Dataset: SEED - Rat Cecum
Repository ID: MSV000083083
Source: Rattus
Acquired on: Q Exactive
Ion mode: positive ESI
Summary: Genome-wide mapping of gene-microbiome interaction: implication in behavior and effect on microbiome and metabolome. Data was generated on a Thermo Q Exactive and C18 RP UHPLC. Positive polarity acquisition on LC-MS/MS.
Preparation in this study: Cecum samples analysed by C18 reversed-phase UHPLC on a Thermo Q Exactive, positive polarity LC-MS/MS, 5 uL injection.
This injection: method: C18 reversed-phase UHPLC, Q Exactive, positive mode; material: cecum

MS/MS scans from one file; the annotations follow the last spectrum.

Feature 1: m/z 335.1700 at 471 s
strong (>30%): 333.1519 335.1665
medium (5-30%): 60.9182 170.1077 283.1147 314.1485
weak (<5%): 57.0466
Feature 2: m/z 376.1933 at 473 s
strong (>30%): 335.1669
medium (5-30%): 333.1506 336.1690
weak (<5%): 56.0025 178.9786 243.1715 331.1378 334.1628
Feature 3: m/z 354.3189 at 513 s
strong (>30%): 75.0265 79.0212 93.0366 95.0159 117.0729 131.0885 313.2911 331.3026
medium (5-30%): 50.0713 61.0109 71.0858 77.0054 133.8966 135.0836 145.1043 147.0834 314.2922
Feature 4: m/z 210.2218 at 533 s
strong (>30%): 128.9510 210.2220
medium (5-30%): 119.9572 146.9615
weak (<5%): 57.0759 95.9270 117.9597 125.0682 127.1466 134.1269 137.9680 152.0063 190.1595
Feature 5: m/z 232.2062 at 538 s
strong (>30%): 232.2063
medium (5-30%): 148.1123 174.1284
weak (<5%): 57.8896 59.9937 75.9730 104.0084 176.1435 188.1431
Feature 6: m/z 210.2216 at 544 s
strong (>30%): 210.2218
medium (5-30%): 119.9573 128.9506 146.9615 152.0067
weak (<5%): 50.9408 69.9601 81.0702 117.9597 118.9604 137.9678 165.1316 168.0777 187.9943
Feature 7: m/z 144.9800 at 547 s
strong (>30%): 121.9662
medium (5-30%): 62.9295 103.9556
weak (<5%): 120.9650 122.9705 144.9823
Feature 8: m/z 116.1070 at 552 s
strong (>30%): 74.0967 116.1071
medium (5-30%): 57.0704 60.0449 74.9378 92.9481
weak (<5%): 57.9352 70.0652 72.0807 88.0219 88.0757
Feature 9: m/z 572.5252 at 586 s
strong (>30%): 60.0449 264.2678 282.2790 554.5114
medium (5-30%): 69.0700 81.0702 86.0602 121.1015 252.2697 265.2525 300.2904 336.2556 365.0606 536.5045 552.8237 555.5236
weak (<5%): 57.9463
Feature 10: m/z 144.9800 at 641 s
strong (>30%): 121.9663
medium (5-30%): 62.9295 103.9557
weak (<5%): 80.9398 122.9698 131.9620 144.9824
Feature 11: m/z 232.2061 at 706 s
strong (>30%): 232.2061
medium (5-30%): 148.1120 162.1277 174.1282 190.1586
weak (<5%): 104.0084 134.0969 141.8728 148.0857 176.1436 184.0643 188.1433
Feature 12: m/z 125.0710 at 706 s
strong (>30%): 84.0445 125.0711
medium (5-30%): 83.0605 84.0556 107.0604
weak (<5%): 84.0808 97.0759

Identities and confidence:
1 (335.1700): Not annotated.
2 (376.1933): Unassigned.
3 (354.3189): Unknown.
4 (210.2218): No confident match or formula.
5 (232.2062): The ion is C16H26N+.
6 (210.2216): Unknown.
7 (144.9800): No annotation.
8 (116.1070): The ion is C6H14NO+.
9 (572.5252): Peaks explained: 282.2790 C18H36NO+, 60.0449 C2H6NO+. Ion C34H70NO5+, likely [M+H]+ of C34H69NO5; structure open. Class: Sphingolipids.
10 (144.9800): Unassigned.
11 (232.2061): Fragment formulas: 190.1586 C13H20N+, 174.1282 C12H16N+, 162.1277 C11H16N+. The ion is C16H26N+.
12 (125.0710): Assigned ions: 84.0445 C4H6NO+, 83.0605 C4H7N2+. The ion is C6H9N2O+.
